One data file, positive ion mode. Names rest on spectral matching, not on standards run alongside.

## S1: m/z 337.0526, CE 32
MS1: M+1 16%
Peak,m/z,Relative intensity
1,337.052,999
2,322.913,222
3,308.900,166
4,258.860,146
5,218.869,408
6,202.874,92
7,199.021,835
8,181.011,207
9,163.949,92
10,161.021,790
Likely formula C13H14O9 ([M+Na]+, ion C13H14NaO9+). Elutes at 314 s.
Fragment ions: 161.021 C7H6NaO3+ | 181.011 C6H6NaO5+ | 199.021 C6H8NaO6+ | 337.052 precursor
Possible structures for C13H14O9 [M+Na]+ (probability): 1-Salicylate glucuronide, O=C(O)c1ccccc1OC1OC(C(=O)O)C(O)C(O)C1O, p=0.14 | O=C(O)c1ccc(OC2OC(C(=O)O)C(O)C(O)C2O)cc1, p=0.09 | Salicylacyl glucuronide, O=C(OC1OC(C(=O)O)C(O)C(O)C1O)c1ccccc1O, p=0.06 | O=C(O)c1cccc(OC2OC(C(=O)O)C(O)C(O)C2O)c1, p=0.03 | other, p=0.68

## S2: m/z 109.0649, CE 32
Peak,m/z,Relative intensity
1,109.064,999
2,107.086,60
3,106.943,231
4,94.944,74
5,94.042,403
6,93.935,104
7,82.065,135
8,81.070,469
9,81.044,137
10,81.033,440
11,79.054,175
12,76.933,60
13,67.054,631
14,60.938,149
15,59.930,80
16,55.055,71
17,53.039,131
Likely formula C7H8O ([M+H]+, ion C7H9O+). Elutes at 327 s.
Fragment ions: 53.039 C4H5+ (C3H4O lost) | 55.055 C4H7+ (C3H2O lost) | 67.054 C5H7+ (C2H2O lost) | 79.054 C6H7+ (CH2O lost) | 81.033 C5H5O+ (C2H4 lost) | 81.070 C6H9+ (CO lost) | 94.042 C6H6O+• | 109.064 precursor

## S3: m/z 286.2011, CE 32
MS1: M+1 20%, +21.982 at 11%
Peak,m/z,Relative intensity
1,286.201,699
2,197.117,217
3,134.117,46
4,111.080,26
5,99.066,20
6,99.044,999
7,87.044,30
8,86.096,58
The ion is C15H28NO4+. Elutes at 363 s.
Fragment ions: 86.096 C5H12N+ | 99.044 C5H7O2+ | 134.117 C6H16NO2+ | 197.117 C11H17O3+ (C4H11NO lost) | 286.201 precursor

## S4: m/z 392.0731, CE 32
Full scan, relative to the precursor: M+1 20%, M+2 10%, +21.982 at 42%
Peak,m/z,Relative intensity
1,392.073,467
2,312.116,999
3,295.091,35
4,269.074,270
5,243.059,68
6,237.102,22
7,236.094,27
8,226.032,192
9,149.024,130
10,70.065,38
Likely formula C17H17N3O4S2 ([M+H]+, ion C17H18N3O4S2+). Elutes at 319 s.
Fragment ions: 149.024 C8H5O3+ | 243.059 C13H11N2OS+ | 269.074 C15H13N2OS+ | 312.116 C17H18N3OS+ (SO3 lost) | 392.073 precursor
Possible structures for C17H17N3O4S2 [M+H]+ (probability): O=S(=O)(O)Oc1ccc2c(c1)Sc1ccccc1C(N1CCNCC1)=N2 (in silico), p=0.22 | other, p=0.78

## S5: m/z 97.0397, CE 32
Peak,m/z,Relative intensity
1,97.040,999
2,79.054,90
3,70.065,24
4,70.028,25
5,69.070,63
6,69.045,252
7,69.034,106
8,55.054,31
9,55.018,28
Likely formula C4H4N2O ([M+H]+, ion C4H5N2O+). Elutes at 291 s.
Fragment ions: 55.018 C3H3O+ (CH2N2 lost) | 69.045 C3H5N2+ (CO lost) | 70.028 C3H4NO+ (HCN lost) | 97.040 precursor
Possible structures for C4H4N2O [M+H]+ (probability): 1H-imidazole-5-carbaldehyde, O=Cc1cnc[nH]1, p=0.46 | other, p=0.54

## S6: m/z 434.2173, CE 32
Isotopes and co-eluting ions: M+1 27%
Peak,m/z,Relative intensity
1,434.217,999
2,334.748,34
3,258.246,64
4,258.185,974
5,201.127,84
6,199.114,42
Likely formula C23H31NO7 ([M+H]+, ion C23H32NO7+). Class: Morphinans. Elutes at 307 s.
Fragment ions: 201.127 C14H17O+ | 258.185 C17H24NO+ | 434.217 precursor
Possible structures for C23H31NO7 [M+H]+ (probability): dextrorphan O-glucuronide, CN1CCC23CCCCC2C1Cc1ccc(OC2OC(C(=O)O)C(O)C(O)C2O)cc13, p=0.45 | CN1CCC23CCC1CC2CCc1ccc(OC2OC(C(=O)O)C(O)C(O)C2O)cc13, p=0.04 | other, p=0.51

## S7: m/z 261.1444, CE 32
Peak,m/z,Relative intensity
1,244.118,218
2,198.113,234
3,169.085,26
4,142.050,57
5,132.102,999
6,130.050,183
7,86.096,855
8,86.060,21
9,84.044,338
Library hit: gamma-Glutamylleucine; C11H20N2O5; [M+H]+; CC(C)CC(NC(=O)CCC(N)C(=O)O)C(=O)O. Stereochemistry is not determined. Elutes at 314 s.
Fragment ions: 84.044 C4H6NO+ | 86.060 C4H8NO+ | 86.096 C5H12N+ | 130.050 C5H8NO3+ | 132.102 C6H14NO2+ | 142.050 C6H8NO3+ | 169.085 C9H13O3+ (C2H8N2O2 lost) | 198.113 C10H16NO3+ (CH5NO2 lost) | 244.118 C11H18NO5+ (NH3 lost)

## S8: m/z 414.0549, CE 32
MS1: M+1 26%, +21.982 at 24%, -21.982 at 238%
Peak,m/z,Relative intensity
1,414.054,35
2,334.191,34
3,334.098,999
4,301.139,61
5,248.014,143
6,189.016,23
Likely formula C17H17N3O4S2 ([M+Na]+, ion C17H17N3NaO4S2+). Class: Benzothiazepines. This ion alone may not settle the call. Elutes at 319 s.
Fragment ions: 334.098 C17H17N3NaOS+ (SO3 lost) | 414.054 precursor

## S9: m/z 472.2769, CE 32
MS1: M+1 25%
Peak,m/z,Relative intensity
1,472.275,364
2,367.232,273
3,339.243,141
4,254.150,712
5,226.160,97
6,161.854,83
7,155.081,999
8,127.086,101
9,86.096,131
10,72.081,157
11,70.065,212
Likely formula C21H37N5O7 ([M+H]+, ion C21H38N5O7+). Class: Polypeptides. Elutes at 360 s.
Fragment ions: 70.065 C4H8N+ | 72.081 C4H10N+ | 86.096 C5H12N+ | 155.081 C7H11N2O2+ | 254.150 C12H20N3O3+ | 472.275 precursor
Possible structures for C21H37N5O7 [M+H]+ (probability): CCC(C)C(NC(=O)C(NC(=O)CNC(=O)C1CCCN1)C(C)C)C(=O)NC(CO)C(=O)O (in silico), p=0.10 | CC(C)CC(NC(=O)C(NC(=O)CNC(=O)C1CCCN1)C(C)C)C(=O)NC(CO)C(=O)O (in silico), p=0.04 | other, p=0.86

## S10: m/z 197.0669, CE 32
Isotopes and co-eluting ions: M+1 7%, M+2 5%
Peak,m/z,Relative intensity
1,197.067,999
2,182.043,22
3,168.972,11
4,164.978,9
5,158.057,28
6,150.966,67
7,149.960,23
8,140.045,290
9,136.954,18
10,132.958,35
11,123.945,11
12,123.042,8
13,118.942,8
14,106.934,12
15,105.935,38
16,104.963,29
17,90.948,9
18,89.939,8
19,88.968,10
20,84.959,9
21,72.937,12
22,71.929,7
Likely formula C7H8N4O3 ([M+H]+, ion C7H9N4O3+). Class: Imidazopyrimidines. Elutes at 288 s.
Fragment ions: 140.045 C5H6N3O2+ (C2H3NO lost) | 158.057 C5H8N3O3+ (C2HN lost) | 197.067 precursor
Possible structures for C7H8N4O3 [M+H]+ (probability): 1,7-dimethyluric acid, Cn1c(=O)[nH]c2[nH]c(=O)n(C)c2c1=O, p=0.44 | Cn1c(=O)c2c(ncn2C)n(O)c1=O (in silico), p=0.08 | other, p=0.48

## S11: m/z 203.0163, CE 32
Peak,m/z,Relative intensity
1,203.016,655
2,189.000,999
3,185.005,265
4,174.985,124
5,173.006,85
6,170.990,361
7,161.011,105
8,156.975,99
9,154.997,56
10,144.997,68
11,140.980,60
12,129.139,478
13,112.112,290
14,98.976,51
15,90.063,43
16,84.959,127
The ion is C5H8NaO7+. Elutes at 305 s.
Fragment ions: 140.980 C3H2NaO5+ (C2H6O2 lost) | 156.975 C3H2NaO6+ (C2H6O lost) | 170.990 C4H4NaO6+ (CH4O lost) | 173.006 C4H6NaO6+ (CH2O lost) | 174.985 C3H4NaO7+ (C2H4 lost) | 185.005 C5H6NaO6+ (H2O lost) | 189.000 C4H6NaO7+ (CH2 lost) | 203.016 precursor
Possible structures for C5H8O7 [M+Na]+ (probability): arabinaric acid, O=C(O)C(O)C(O)C(O)C(=O)O, p=0.30 | COOC(C(=O)O)C(O)C(=O)O (in silico), p=0.04 | 2,3-dihydroxy-4-methylperoxy-4-oxobutanoic acid, COOC(=O)C(O)C(O)C(=O)O, p=0.03 | COC(O)(C(=O)O)C(O)C(=O)O (in silico), p=0.03 | other, p=0.60

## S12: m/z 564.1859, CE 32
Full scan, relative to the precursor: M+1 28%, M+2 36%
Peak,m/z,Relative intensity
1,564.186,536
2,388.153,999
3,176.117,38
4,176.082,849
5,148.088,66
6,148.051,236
Likely formula C25H30ClN5O8 ([M+H]+, ion C25H31ClN5O8+). Class: Diazinanes. Elutes at 304 s.
Fragment ions: 148.051 C7H6N3O+ | 148.088 C8H10N3+ | 176.082 C9H10N3O+ | 564.186 precursor
Possible structures for C25H30ClN5O8 [M+H]+ (probability): O=C(O)C1OC(Oc2ccc(N3CCN(CCCn4nc5ccccn5c4=O)CC3)cc2Cl)C(O)C(O)C1O (in silico), p=0.21 | other, p=0.79

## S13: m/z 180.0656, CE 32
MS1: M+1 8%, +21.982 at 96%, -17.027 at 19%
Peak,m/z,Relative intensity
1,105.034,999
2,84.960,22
The ion is C9H10NO3+. Elutes at 325 s.
Fragment ions: 105.034 C7H5O+ (C2H5NO2 lost)

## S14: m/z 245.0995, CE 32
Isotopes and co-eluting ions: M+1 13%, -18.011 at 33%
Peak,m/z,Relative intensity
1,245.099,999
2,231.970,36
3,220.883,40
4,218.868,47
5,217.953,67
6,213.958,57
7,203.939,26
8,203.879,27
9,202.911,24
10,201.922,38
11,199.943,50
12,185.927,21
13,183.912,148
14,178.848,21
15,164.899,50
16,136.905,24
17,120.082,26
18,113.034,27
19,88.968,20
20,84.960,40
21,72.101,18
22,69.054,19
Unassigned. Elutes at 331 s.

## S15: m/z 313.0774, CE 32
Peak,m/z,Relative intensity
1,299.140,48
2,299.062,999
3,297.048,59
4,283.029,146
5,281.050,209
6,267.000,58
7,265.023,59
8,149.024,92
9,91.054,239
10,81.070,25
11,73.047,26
Unassigned. Elutes at 308 s.

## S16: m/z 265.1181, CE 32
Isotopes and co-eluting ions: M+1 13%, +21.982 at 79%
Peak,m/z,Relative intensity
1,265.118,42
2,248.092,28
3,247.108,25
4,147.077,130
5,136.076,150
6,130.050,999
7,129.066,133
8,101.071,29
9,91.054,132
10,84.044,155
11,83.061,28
C13H16N2O4, seen as [M+H]+. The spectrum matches Phenylacetylglutamine, N=C(O)CCC(N=C(O)Cc1ccccc1)C(=O)O (MSI level 2). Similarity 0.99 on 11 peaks. Elutes at 340 s.
Fragment ions: 83.061 C4H7N2+ | 84.044 C4H6NO+ | 91.054 C7H7+ benzyl/tropylium | 101.071 C4H9N2O+ | 129.066 C5H9N2O2+ | 130.050 C5H8NO3+ | 136.076 C8H10NO+ | 147.077 C5H11N2O3+ | 247.108 C13H15N2O3+ (H2O lost) | 248.092 C13H14NO4+ (NH3 lost) | 265.118 precursor

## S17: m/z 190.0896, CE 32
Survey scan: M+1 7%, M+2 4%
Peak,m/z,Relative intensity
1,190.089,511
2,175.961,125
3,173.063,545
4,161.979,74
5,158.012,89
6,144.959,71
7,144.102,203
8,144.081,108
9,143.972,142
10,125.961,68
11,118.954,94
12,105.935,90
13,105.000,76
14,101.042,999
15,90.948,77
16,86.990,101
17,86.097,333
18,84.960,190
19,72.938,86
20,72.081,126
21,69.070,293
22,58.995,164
The ion is C8H16NO2S+. Class: Carboxylic acids and derivatives. Elutes at 367 s.
Fragment ions: 58.995 C2H3S+ | 69.070 C5H9+ | 72.081 C4H10N+ | 86.097 C5H12N+ | 86.990 C3H3OS+ | 101.042 C5H9S+ (C3H7NO2 lost) | 105.000 C3H5O2S+ (C5H11N lost) | 144.102 C7H14NO2+ (CH2S lost) | 173.063 C8H13O2S+ (NH3 lost) | 190.089 precursor

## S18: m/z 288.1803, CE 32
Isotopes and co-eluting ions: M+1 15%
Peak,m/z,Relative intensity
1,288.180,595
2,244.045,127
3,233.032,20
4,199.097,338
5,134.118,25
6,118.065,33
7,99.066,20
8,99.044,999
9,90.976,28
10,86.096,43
Ion formula probably C14H26NO5+. Elutes at 328 s.
Fragment ions: 86.096 C5H12N+ | 99.044 C5H7O2+ | 199.097 C10H15O4+ (C4H11NO lost) | 288.180 precursor

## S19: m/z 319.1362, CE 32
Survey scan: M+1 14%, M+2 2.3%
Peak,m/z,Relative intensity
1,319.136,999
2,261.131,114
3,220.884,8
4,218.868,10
The ion is C12H24NaO8+. Elutes at 351 s.
Fragment ions: 261.131 C10H22NaO6+ (C2H2O2 lost) | 319.136 precursor

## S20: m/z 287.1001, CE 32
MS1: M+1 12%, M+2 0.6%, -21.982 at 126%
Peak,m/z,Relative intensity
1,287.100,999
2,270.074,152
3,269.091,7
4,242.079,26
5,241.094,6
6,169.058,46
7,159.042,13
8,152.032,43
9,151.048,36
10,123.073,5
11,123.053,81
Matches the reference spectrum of Phenylacetylglutamine. Formula C13H16N2O4, ion [M+Na]+, structure N=C(O)CCC(N=C(O)Cc1ccccc1)C(=O)O. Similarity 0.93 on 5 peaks. Elutes at 340 s.
Fragment ions: 123.053 C4H8N2NaO+ | 151.048 C5H8N2NaO2+ | 152.032 C5H7NNaO3+ | 169.058 C5H10N2NaO3+ | 270.074 C13H13NNaO4+ (NH3 lost) | 287.100 precursor

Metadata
Organism: Homo sapiens
Acquired on: Thermo Q Exactive HF-X Orbitrap
Study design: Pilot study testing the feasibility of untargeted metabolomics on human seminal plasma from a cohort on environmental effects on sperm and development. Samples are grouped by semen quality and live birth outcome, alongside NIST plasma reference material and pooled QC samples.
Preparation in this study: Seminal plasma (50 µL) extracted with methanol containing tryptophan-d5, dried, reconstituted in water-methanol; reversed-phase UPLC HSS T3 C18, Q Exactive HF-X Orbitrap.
Run type: standard
Material: NIST SRM 1950 blood plasma
This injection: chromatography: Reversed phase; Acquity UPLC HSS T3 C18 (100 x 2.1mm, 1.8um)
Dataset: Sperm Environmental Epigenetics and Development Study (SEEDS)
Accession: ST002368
